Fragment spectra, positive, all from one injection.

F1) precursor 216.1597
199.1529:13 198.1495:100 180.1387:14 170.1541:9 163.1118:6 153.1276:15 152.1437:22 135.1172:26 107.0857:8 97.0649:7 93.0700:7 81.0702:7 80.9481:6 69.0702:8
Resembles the [M+H]+ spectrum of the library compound (CCCC(C)CC(CN)CC(=O)O, m/z 188.1645); the precursor differs by +CO. So [M+H]+ of C11H21NO3. The formula is firmer than the structure. It comes off at 249 s.
Annotated peaks: 198.1495 C11H20NO2+ (loss of H2O); 180.1387 C11H18NO+ (loss of 2 H2O); 170.1541 C10H20NO+ (loss of CH2O2); 163.1118 C11H15O+ (loss of 2 H2O + NH3); 153.1276 C10H17O+ (loss of CH5NO2); 152.1437 C10H18N+ (loss of CH2O2 + H2O); 135.1172 C10H15+ (loss of CH7NO3); 107.0857 C8H11+ (loss of C3H11NO3); 97.0649 C6H9O+ (loss of C5H13NO2); 93.0700 C7H9+ (loss of C4H13NO3); 81.0702 C6H9+ (loss of C5H13NO3); 69.0702 C5H9+ (loss of C6H13NO3)

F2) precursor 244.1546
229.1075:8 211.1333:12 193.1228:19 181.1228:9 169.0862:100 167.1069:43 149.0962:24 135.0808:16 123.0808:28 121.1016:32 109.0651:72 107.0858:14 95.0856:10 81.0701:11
The ion is C12H22NO4+. Confidence 1.00. It comes off at 244 s.
Annotated peaks: 181.1228 C11H17O2+ (loss of CH5NO2); 169.0862 C9H13O3+ (loss of C3H9NO); 167.1069 C10H15O2+ (loss of C2H7NO2); 149.0962 C10H13O+ (loss of C2H9NO3); 135.0808 C9H11O+ (loss of C3H11NO3); 123.0808 C8H11O+ (loss of C4H11NO3); 121.1016 C9H13+ (loss of C3H9NO4); 109.0651 C7H9O+ (loss of C5H13NO3); 107.0858 C8H11+ (loss of C4H11NO4); 95.0856 C7H11+ (loss of C5H11NO4); 81.0701 C6H9+ (loss of C6H13NO4)

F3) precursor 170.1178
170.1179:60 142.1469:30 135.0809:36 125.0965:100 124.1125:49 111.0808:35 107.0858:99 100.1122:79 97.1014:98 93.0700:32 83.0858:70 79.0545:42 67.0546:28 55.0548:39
The ion is C9H16NO2+. Confidence 1.00. It comes off at 207 s.
Annotated peaks: 170.1179 precursor; 135.0809 C9H11O+ (loss of H2O + NH3); 125.0965 C8H13O+ (loss of CH3NO); 124.1125 C8H14N+ (loss of CH2O2); 111.0808 C7H11O+ (loss of C2H5NO); 107.0858 C8H11+ (loss of CH5NO2); 100.1122 C6H14N+ (loss of C3H2O2); 97.1014 C7H13+ (loss of C2H3NO2); 93.0700 C7H9+ (loss of C2H7NO2); 83.0858 C6H11+ (loss of C3H5NO2); 79.0545 C6H7+ (loss of C3H9NO2); 67.0546 C5H7+ (loss of C4H9NO2); 55.0548 C4H7+ (loss of C5H9NO2)

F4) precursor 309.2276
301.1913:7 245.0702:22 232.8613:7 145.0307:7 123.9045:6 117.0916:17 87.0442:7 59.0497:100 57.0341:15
C15H33O6+; most likely C15H32O6 as [M+H]+. No structure assigned. Confidence 0.96. It comes off at 239 s.
Annotated peaks: 117.0916 C6H13O2+ (loss of C9H20O4); 87.0442 C4H7O2+; 59.0497 C3H7O+; 57.0341 C3H5O+
Ranked candidates for C15H32O6 [M+H]+: PPG (5), CC(O)COC(C)COC(C)COC(C)COC(C)CO: 0.28; CC(O)COCC(C)OC(C)COCC(C)OC(C)CO: 0.08; CC(O)COC(C)COCC(C)OCC(C)OCC(C)O: 0.04; OCCCOCCCOCCCOCCCOCCCO: 0.03; something else: 0.57

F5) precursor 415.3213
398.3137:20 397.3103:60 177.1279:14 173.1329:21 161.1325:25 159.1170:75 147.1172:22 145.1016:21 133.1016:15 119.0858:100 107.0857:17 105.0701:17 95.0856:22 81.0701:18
The ion is C27H43O3+. Confidence 1.00. It comes off at 377 s.
Annotated peaks: 397.3103 C27H41O2+ (loss of H2O); 177.1279 C12H17O+; 173.1329 C13H17+; 161.1325 C12H17+; 159.1170 C12H15+; 147.1172 C11H15+; 145.1016 C11H13+; 133.1016 C10H13+; 119.0858 C9H11+; 107.0857 C8H11+; 105.0701 C8H9+; 95.0856 C7H11+; 81.0701 C6H9+

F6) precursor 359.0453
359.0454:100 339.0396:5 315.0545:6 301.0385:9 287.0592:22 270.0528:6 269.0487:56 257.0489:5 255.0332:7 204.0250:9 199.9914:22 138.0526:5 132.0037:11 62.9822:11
No confident match or formula. It comes off at 258 s.

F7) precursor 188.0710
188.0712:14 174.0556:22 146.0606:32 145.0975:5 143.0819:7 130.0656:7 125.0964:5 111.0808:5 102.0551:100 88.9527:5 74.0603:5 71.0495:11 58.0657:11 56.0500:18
Precursor ion composition C11H10NO2+; no structure assigned. It comes off at 276 s.
Annotated peaks: 188.0712 precursor; 174.0556 C10H8NO2+ (loss of CH2); 146.0606 C9H8NO+ (loss of C2H2O); 130.0656 C9H8N+ (loss of C2H2O2); 56.0500 C3H6N+ (loss of C8H4O2)

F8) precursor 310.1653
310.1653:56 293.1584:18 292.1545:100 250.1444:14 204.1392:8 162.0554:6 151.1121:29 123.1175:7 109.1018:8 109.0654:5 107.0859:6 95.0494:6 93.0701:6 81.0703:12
The ion is C16H24NO5+. Confidence 0.99. It comes off at 311 s.
Annotated peaks: 310.1653 precursor; 292.1545 C16H22NO4+ (loss of H2O); 250.1444 C14H20NO3+ (loss of C2H4O2); 204.1392 C13H18NO+ (loss of C3H6O4); 162.0554 C9H8NO2+ (loss of C7H16O3); 151.1121 C10H15O+ (loss of C6H9NO4); 123.1175 C9H15+ (loss of C7H9NO5); 109.1018 C8H13+; 109.0654 C7H9O+; 107.0859 C8H11+; 95.0494 C6H7O+; 93.0701 C7H9+; 81.0703 C6H9+

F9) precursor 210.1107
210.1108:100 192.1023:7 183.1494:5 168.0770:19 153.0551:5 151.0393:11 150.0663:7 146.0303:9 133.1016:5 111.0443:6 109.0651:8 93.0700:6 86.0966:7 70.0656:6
The ion is C9H17NNaO3+. This ion alone may not settle the call. Confidence 0.95. It comes off at 208 s.
Annotated peaks: 210.1108 precursor; 111.0443 C6H7O2+ (loss of C3H10NNaO); 109.0651 C7H9O+ (loss of C2H8NNaO2); 93.0700 C7H9+ (loss of C2H8NNaO3); 86.0966 C5H12N+ (loss of C4H5NaO3); 70.0656 C4H8N+ (loss of C5H9NaO3)

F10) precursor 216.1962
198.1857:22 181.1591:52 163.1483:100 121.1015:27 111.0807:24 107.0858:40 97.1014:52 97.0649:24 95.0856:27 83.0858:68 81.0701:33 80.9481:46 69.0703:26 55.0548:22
The ion is C12H26NO2+. Confidence 1.00. It comes off at 273 s.
Annotated peaks: 198.1857 C12H24NO+ (loss of H2O); 181.1591 C12H21O+ (loss of H2O + NH3); 163.1483 C12H19+ (loss of 2 H2O + NH3); 121.1015 C9H13+ (loss of C3H13NO2); 111.0807 C7H11O+ (loss of C5H15NO); 107.0858 C8H11+ (loss of C4H15NO2); 97.1014 C7H13+ (loss of C5H13NO2); 97.0649 C6H9O+ (loss of C6H17NO); 95.0856 C7H11+ (loss of C5H15NO2); 83.0858 C6H11+ (loss of C6H15NO2); 81.0701 C6H9+ (loss of C6H17NO2); 69.0703 C5H9+ (loss of C7H17NO2); 55.0548 C4H7+ (loss of C8H19NO2)

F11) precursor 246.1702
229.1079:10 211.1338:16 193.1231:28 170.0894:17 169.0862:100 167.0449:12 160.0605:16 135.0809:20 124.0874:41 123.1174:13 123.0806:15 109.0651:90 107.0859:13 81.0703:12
C12H24NO4+; most likely C12H20O4 as [M+NH4]+. No structure assigned. Confidence 0.95. It comes off at 244 s.
Annotated peaks: 211.1338 C12H19O3+ (loss of H2O + NH3); 193.1231 C12H17O2+ (loss of 2 H2O + NH3); 169.0862 C9H13O3+ (loss of C3H11NO); 160.0605 C6H10NO4+ (loss of C6H14); 135.0809 C9H11O+ (loss of C3H13NO3); 123.1174 C9H15+ (loss of C3H9NO4); 123.0806 C8H11O+ (loss of C4H13NO3); 109.0651 C7H9O+ (loss of C5H15NO3); 107.0859 C8H11+ (loss of C4H13NO4); 81.0703 C6H9+ (loss of C6H15NO4)

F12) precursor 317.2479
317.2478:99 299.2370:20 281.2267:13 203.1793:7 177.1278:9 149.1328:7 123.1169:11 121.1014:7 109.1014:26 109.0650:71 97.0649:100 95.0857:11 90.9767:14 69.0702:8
C21H33O2+; most likely C21H32O2 as [M+H]+. No structure assigned. Likely class: Steroids and steroid derivatives. Confidence 0.98. It comes off at 363 s.
Annotated peaks: 317.2478 precursor; 299.2370 C21H31O+ (loss of H2O); 281.2267 C21H29+ (loss of 2 H2O); 203.1793 C15H23+ (loss of C6H10O2); 177.1278 C12H17O+ (loss of C9H16O); 149.1328 C11H17+ (loss of C10H16O2); 123.1169 C9H15+ (loss of C12H18O2); 121.1014 C9H13+ (loss of C12H20O2); 109.1014 C8H13+; 109.0650 C7H9O+; 97.0649 C6H9O+; 95.0857 C7H11+; 69.0702 C5H9+
Ranked candidates for C21H32O2 [M+H]+: Calusterone, CC1CC2=CC(=O)CCC2(C)C2CCC3(C)C(CCC3(C)O)C12: 0.30; 20-hydroxypregn-4-en-3-one, CC(O)C1CCC2C3CCC4=CC(=O)CCC4(C)C3CCC12C: 0.13; CC1CC2=CC(=O)CCC2(C)C2CCC3(C)C(O)CCC3C12C: 0.07; Ethyltestosterone, CCC1(O)CCC2C3CCC4=CC(=O)CCC4(C)C3CCC21C: 0.07; something else: 0.43

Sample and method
Organism or sample type: Rattus norvegicus
MS platform: Q Exactive
Sample: sex: female
Study: Nicotine Feeding Response Metabolomics
